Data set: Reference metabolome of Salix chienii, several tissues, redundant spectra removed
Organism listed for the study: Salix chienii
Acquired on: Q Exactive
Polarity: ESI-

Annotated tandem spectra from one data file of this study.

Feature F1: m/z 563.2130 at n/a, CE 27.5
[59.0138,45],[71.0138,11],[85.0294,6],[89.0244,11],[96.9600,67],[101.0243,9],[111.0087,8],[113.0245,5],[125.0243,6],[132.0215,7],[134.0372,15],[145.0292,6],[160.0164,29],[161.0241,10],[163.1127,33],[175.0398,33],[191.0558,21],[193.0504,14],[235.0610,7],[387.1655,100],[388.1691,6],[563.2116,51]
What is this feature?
Composition C28H35O12-; not identified further. Likely class: Fatty Acyls.
Annotated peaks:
  59.0138: C2H3O2-
  71.0138: C3H3O2-
  85.0294: C4H5O2-
  89.0244: C3H5O3-
  101.0243: C4H5O3-
  111.0087: C5H3O3-
  113.0245: C5H5O3-
  125.0243: C6H5O3-
  134.0372: C8H6O2-•
  145.0292: C9H5O2-
  161.0241: C9H5O3-
  163.1127: C11H15O-
  175.0398: C10H7O3-
  191.0558: C7H11O6-
  193.0504: C10H9O4-
  235.0610: C12H11O5-
  387.1655: C18H27O9-
  563.2116: C28H35O12- precursor

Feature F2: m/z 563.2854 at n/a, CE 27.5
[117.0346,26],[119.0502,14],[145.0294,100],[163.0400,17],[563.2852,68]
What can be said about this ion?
C30H43O10-; most likely C30H44O10 as [M-H]-. No structure assigned. Likely class: Prenol lipids.
Annotated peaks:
  117.0346: C8H5O-
  119.0502: C8H7O-
  145.0294: C9H5O2-
  163.0400: C9H7O3-
  563.2852: C30H43O10- precursor

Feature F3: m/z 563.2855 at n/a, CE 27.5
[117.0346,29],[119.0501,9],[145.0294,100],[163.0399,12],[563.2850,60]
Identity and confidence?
C30H43O10-; most likely C30H44O10 as [M-H]-. No structure assigned. Likely class: Prenol lipids.
Annotated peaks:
  117.0346: C8H5O-
  119.0501: C8H7O-
  145.0294: C9H5O2-
  163.0399: C9H7O3-
  563.2850: C30H43O10- precursor

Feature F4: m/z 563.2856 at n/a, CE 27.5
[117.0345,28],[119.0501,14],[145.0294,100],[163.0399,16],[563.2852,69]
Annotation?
C30H43O10-; most likely C30H44O10 as [M-H]-. No structure assigned. Likely class: Prenol lipids.
Annotated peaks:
  117.0345: C8H5O-
  119.0501: C8H7O-
  145.0294: C9H5O2-
  163.0399: C9H7O3-
  563.2852: C30H43O10- precursor

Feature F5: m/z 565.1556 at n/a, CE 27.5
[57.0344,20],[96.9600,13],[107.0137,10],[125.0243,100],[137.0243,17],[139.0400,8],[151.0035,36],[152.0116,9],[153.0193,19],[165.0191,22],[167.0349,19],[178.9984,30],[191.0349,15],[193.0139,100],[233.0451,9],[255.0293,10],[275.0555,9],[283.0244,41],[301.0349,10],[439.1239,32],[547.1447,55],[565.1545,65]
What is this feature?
C26H29O14-; most likely C26H30O14 as [M-H]-. No structure assigned.
Annotated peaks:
  57.0344: C3H5O-
  125.0243: C6H5O3-
  137.0243: C7H5O3-
  139.0400: C7H7O3-
  153.0193: C7H5O4-
  165.0191: C8H5O4-
  167.0349: C8H7O4-
  191.0349: C10H7O4-
  193.0139: C9H5O5-
  233.0451: C12H9O5-
  275.0555: C14H11O6-
  301.0349: C15H9O7-
  439.1239: C20H23O11-
  547.1447: C26H27O13-
  565.1545: C26H29O14- precursor

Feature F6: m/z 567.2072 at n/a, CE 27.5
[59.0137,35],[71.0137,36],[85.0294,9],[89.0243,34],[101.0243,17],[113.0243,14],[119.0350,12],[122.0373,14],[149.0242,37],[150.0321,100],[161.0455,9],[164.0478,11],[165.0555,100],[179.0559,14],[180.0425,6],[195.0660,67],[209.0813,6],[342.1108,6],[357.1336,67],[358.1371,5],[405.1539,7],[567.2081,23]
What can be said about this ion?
C27H35O13-; most likely C27H36O13 as [M-H]-. No structure assigned.
Annotated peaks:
  59.0137: C2H3O2-
  71.0137: C3H3O2-
  85.0294: C4H5O2-
  89.0243: C3H5O3-
  101.0243: C4H5O3-
  113.0243: C5H5O3-
  119.0350: C4H7O4-
  122.0373: C7H6O2-•
  149.0242: C8H5O3-
  150.0321: C8H6O3-•
  161.0455: C6H9O5-
  164.0478: C9H8O3-•
  165.0555: C9H9O3-
  179.0559: C6H11O6-
  195.0660: C10H11O4-
  357.1336: C20H21O6-
  567.2081: C27H35O13- precursor

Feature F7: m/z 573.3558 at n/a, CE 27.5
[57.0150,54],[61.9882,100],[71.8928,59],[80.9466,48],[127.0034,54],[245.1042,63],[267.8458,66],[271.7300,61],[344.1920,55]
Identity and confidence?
No annotation.

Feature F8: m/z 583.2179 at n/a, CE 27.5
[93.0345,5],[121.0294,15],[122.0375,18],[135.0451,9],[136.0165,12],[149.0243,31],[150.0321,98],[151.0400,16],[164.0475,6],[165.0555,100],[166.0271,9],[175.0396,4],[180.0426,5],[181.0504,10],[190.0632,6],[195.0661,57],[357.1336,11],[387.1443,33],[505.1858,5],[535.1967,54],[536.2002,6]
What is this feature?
Composition C31H35O11-; not identified further. Likely class: Furanoid lignans.
Annotated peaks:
  93.0345: C6H5O-
  121.0294: C7H5O2-
  122.0375: C7H6O2-•
  135.0451: C8H7O2-
  136.0165: C7H4O3-•
  149.0243: C8H5O3-
  150.0321: C8H6O3-•
  151.0400: C8H7O3-
  165.0555: C9H9O3-
  175.0396: C10H7O3-
  181.0504: C9H9O4-
  195.0661: C10H11O4-
  357.1336: C20H21O6-
  387.1443: C21H23O7-
  505.1858: C29H29O8-
  535.1967: C30H31O9-

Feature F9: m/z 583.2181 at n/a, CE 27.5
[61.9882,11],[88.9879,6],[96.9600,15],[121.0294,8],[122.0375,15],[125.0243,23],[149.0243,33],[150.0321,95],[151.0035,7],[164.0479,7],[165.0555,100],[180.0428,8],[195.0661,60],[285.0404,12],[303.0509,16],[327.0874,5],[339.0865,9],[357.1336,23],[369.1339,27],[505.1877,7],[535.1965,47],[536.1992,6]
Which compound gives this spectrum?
Composition C31H35O11-; not identified further.
Annotated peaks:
  88.9879: C2HO4-
  121.0294: C7H5O2-
  122.0375: C7H6O2-•
  125.0243: C6H5O3-
  149.0243: C8H5O3-
  150.0321: C8H6O3-•
  165.0555: C9H9O3-
  195.0661: C10H11O4-
  285.0404: C15H9O6-
  303.0509: C15H11O7-
  327.0874: C18H15O6-
  339.0865: C19H15O6-
  357.1336: C20H21O6-
  369.1339: C21H21O6-
  505.1877: C29H29O8-
  535.1965: C30H31O9-

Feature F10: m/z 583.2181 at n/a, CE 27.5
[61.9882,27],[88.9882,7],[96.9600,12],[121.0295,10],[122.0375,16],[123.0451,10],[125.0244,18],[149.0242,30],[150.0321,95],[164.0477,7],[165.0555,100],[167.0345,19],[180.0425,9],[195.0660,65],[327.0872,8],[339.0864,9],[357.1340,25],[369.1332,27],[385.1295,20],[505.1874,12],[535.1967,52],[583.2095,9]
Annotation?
Composition C31H35O11-; not identified further.
Annotated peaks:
  88.9882: C2HO4-
  121.0295: C7H5O2-
  122.0375: C7H6O2-•
  123.0451: C7H7O2-
  125.0244: C6H5O3-
  149.0242: C8H5O3-
  150.0321: C8H6O3-•
  165.0555: C9H9O3-
  167.0345: C8H7O4-
  195.0660: C10H11O4-
  327.0872: C18H15O6-
  357.1340: C20H21O6-
  385.1295: C21H21O7-
  505.1874: C29H29O8-
  535.1967: C30H31O9-

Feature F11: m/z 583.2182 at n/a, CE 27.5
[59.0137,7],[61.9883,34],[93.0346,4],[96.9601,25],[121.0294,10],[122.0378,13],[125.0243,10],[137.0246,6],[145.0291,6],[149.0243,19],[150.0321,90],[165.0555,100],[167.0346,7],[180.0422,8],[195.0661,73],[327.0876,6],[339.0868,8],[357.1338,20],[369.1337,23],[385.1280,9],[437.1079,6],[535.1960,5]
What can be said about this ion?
Composition C31H35O11-; not identified further.
Annotated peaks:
  59.0137: C2H3O2-
  93.0346: C6H5O-
  121.0294: C7H5O2-
  122.0378: C7H6O2-•
  125.0243: C6H5O3-
  137.0246: C7H5O3-
  145.0291: C9H5O2-
  149.0243: C8H5O3-
  150.0321: C8H6O3-•
  165.0555: C9H9O3-
  167.0346: C8H7O4-
  195.0661: C10H11O4-
  327.0876: C18H15O6-
  339.0868: C19H15O6-
  357.1338: C20H21O6-
  369.1337: C21H21O6-
  437.1079: C20H21O11-
  535.1960: C30H31O9-

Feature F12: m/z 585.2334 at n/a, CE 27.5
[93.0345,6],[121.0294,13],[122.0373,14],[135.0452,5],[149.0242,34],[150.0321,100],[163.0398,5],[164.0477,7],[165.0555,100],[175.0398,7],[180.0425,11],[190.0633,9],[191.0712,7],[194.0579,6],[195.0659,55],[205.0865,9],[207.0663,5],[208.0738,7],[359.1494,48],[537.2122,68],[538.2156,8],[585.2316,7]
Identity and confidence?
C31H37O11-; most likely C31H38O11 as [M-H]-. No structure assigned.
Chance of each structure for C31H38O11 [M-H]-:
  28% COc1cc(C(O)C(CO)Oc2c(OC)cc(C3Oc4c(OC)cc(CCCO)cc4C3CO)cc2OC)ccc1O
  72% not listed
Annotated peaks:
  93.0345: C6H5O-
  121.0294: C7H5O2-
  122.0373: C7H6O2-•
  135.0452: C8H7O2-
  149.0242: C8H5O3-
  150.0321: C8H6O3-•
  163.0398: C9H7O3-
  165.0555: C9H9O3-
  175.0398: C10H7O3-
  180.0425: C9H8O4-•
  191.0712: C11H11O3-
  195.0659: C10H11O4-
  205.0865: C12H13O3-
  207.0663: C11H11O4-
  359.1494: C20H23O6-
  537.2122: C30H33O9-
  585.2316: C31H37O11- precursor

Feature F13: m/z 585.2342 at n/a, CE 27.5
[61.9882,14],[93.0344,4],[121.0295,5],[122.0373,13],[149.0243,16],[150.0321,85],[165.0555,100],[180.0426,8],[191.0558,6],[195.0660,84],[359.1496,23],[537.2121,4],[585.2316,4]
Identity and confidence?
Composition C31H37O11-; not identified further.
Annotated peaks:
  93.0344: C6H5O-
  121.0295: C7H5O2-
  122.0373: C7H6O2-•
  149.0243: C8H5O3-
  150.0321: C8H6O3-•
  165.0555: C9H9O3-
  191.0558: C7H11O6-
  195.0660: C10H11O4-
  359.1496: C20H23O6-
  537.2121: C30H33O9-
  585.2316: C31H37O11- precursor

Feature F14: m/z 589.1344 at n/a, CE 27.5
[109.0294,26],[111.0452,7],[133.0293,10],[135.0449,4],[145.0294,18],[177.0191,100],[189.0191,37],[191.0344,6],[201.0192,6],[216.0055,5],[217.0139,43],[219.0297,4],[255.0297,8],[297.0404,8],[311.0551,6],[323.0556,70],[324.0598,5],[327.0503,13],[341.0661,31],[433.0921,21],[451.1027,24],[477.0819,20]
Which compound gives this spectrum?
C31H25O12-; most likely C31H26O12 as [M-H]-. No structure assigned.
Annotated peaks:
  109.0294: C6H5O2-
  111.0452: C6H7O2-
  133.0293: C8H5O2-
  135.0449: C8H7O2-
  145.0294: C9H5O2-
  177.0191: C9H5O4-
  191.0344: C10H7O4-
  219.0297: C11H7O5-
  297.0404: C16H9O6-
  323.0556: C18H11O6-
  327.0503: C17H11O7-
  341.0661: C18H13O7-
  433.0921: C24H17O8-
  451.1027: C24H19O9-
  477.0819: C25H17O10-

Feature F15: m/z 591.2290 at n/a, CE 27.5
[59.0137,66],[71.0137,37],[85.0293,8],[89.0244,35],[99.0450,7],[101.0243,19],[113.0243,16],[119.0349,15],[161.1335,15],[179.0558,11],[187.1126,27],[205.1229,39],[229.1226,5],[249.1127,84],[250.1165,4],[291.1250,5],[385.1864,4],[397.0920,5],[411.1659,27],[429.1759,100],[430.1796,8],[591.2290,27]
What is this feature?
Composition C26H39O15-; not identified further.
Annotated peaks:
  59.0137: C2H3O2-
  71.0137: C3H3O2-
  85.0293: C4H5O2-
  89.0244: C3H5O3-
  99.0450: C5H7O2-
  101.0243: C4H5O3-
  113.0243: C5H5O3-
  119.0349: C4H7O4-
  161.1335: C12H17-
  179.0558: C6H11O6-
  187.1126: C13H15O-
  205.1229: C13H17O2-
  249.1127: C14H17O4-
  291.1250: C16H19O5-
  385.1864: C19H29O8-
  411.1659: C20H27O9-
  429.1759: C20H29O10-
  591.2290: C26H39O15- precursor

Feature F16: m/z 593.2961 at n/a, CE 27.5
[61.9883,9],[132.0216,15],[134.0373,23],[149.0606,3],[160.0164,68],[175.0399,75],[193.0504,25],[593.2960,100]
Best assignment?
Composition C31H45O11-; not identified further.
Annotated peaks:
  134.0373: C8H6O2-•
  149.0606: C9H9O2-
  175.0399: C10H7O3-
  193.0504: C10H9O4-
  593.2960: C31H45O11- precursor

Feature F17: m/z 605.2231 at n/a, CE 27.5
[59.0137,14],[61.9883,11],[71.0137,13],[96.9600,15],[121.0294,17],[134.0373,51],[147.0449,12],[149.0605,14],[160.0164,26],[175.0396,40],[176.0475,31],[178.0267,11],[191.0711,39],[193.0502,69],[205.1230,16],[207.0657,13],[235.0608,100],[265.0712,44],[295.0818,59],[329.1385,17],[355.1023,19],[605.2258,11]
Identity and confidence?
Composition C30H37O13-; not identified further.
Annotated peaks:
  59.0137: C2H3O2-
  71.0137: C3H3O2-
  121.0294: C7H5O2-
  134.0373: C8H6O2-•
  147.0449: C9H7O2-
  149.0605: C9H9O2-
  175.0396: C10H7O3-
  176.0475: C10H8O3-•
  178.0267: C9H6O4-•
  191.0711: C11H11O3-
  193.0502: C10H9O4-
  205.1230: C13H17O2-
  235.0608: C12H11O5-
  265.0712: C13H13O6-
  295.0818: C14H15O7-
  329.1385: C19H21O5-
  605.2258: C30H37O13- precursor

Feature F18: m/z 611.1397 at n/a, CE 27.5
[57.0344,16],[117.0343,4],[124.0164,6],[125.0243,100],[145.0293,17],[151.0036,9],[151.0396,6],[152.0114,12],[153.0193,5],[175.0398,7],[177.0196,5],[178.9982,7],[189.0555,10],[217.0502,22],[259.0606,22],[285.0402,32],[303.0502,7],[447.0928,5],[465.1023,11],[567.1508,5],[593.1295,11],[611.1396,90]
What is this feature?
C30H27O14-; most likely C30H28O14 as [M-H]-. No structure assigned.
Annotated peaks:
  57.0344: C3H5O-
  117.0343: C8H5O-
  125.0243: C6H5O3-
  145.0293: C9H5O2-
  151.0396: C8H7O3-
  152.0114: C7H4O4-•
  153.0193: C7H5O4-
  175.0398: C10H7O3-
  177.0196: C9H5O4-
  189.0555: C11H9O3-
  217.0502: C12H9O4-
  259.0606: C14H11O5-
  285.0402: C15H9O6-
  303.0502: C15H11O7-
  447.0928: C21H19O11-
  567.1508: C29H27O12-
  593.1295: C30H25O13-
  611.1396: C30H27O14- precursor

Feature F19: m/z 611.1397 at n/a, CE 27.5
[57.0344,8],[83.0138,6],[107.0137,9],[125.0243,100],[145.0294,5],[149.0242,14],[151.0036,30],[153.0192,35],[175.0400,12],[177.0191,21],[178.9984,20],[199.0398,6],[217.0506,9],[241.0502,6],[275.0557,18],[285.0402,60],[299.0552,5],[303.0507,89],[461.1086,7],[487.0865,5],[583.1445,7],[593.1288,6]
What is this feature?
C30H27O14-; most likely C30H28O14 as [M-H]-. No structure assigned. Likely class: Flavonoids.
Chance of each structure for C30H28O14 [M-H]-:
  13% O=C(C=Cc1ccc(O)cc1)OCC1OC(Oc2cc(O)c3c(c2)OC(c2ccc(O)c(O)c2)C(O)C3=O)C(O)C(O)C1O (in silico)
  87% not listed
Annotated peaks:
  57.0344: C3H5O-
  83.0138: C4H3O2-
  125.0243: C6H5O3-
  145.0294: C9H5O2-
  149.0242: C8H5O3-
  153.0192: C7H5O4-
  175.0400: C10H7O3-
  177.0191: C9H5O4-
  199.0398: C12H7O3-
  217.0506: C12H9O4-
  241.0502: C14H9O4-
  275.0557: C14H11O6-
  285.0402: C15H9O6-
  303.0507: C15H11O7-
  461.1086: C22H21O11-
  583.1445: C29H27O13-
  593.1288: C30H25O13-

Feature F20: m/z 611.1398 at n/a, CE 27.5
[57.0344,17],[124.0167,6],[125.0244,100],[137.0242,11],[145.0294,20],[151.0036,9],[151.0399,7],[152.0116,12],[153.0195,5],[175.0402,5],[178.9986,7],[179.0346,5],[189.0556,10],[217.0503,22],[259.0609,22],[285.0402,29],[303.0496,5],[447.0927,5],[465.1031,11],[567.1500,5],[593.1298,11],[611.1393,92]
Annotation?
C30H27O14-; most likely C30H28O14 as [M-H]-. No structure assigned.
Annotated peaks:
  57.0344: C3H5O-
  125.0244: C6H5O3-
  137.0242: C7H5O3-
  145.0294: C9H5O2-
  151.0399: C8H7O3-
  152.0116: C7H4O4-•
  153.0195: C7H5O4-
  175.0402: C10H7O3-
  179.0346: C9H7O4-
  189.0556: C11H9O3-
  217.0503: C12H9O4-
  259.0609: C14H11O5-
  285.0402: C15H9O6-
  447.0927: C21H19O11-
  465.1031: C21H21O12-
  567.1500: C29H27O12-
  593.1298: C30H25O13-
  611.1393: C30H27O14- precursor

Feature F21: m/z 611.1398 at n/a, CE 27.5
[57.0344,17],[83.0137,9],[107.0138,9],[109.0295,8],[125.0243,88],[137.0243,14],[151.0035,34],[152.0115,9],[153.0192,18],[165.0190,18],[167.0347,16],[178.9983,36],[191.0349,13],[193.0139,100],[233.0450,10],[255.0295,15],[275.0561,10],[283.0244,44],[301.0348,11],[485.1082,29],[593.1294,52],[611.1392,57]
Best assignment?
C30H27O14-; most likely C30H28O14 as [M-H]-. No structure assigned.
Annotated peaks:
  57.0344: C3H5O-
  83.0137: C4H3O2-
  109.0295: C6H5O2-
  125.0243: C6H5O3-
  137.0243: C7H5O3-
  153.0192: C7H5O4-
  165.0190: C8H5O4-
  167.0347: C8H7O4-
  191.0349: C10H7O4-
  193.0139: C9H5O5-
  233.0450: C12H9O5-
  275.0561: C14H11O6-
  301.0348: C15H9O7-
  485.1082: C24H21O11-
  593.1294: C30H25O13-
  611.1392: C30H27O14- precursor

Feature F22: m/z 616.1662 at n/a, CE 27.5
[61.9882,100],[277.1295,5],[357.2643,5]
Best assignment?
No annotation.

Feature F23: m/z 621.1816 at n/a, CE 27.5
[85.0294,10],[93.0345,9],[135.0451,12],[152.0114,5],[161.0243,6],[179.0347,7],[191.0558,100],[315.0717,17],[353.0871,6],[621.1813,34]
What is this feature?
C29H33O15-; most likely C29H34O15 as [M-H]-. No structure assigned.
Annotated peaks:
  85.0294: C4H5O2-
  93.0345: C6H5O-
  135.0451: C8H7O2-
  161.0243: C9H5O3-
  179.0347: C9H7O4-
  191.0558: C7H11O6-
  315.0717: C13H15O9-
  353.0871: C16H17O9-
  621.1813: C29H33O15- precursor

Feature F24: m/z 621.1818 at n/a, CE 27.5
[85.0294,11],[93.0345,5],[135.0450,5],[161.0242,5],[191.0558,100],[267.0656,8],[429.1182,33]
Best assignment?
Composition C29H33O15-; not identified further.
Annotated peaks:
  85.0294: C4H5O2-
  93.0345: C6H5O-
  135.0450: C8H7O2-
  161.0242: C9H5O3-
  191.0558: C7H11O6-
  267.0656: C16H11O4-
  429.1182: C22H21O9-

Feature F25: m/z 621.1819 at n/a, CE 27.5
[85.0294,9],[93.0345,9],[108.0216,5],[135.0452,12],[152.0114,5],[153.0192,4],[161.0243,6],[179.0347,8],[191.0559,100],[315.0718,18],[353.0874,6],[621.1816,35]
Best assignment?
C29H33O15-; most likely C29H34O15 as [M-H]-. No structure assigned.
Annotated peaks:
  85.0294: C4H5O2-
  93.0345: C6H5O-
  135.0452: C8H7O2-
  153.0192: C7H5O4-
  161.0243: C9H5O3-
  179.0347: C9H7O4-
  191.0559: C7H11O6-
  315.0718: C13H15O9-
  353.0874: C16H17O9-
  621.1816: C29H33O15- precursor
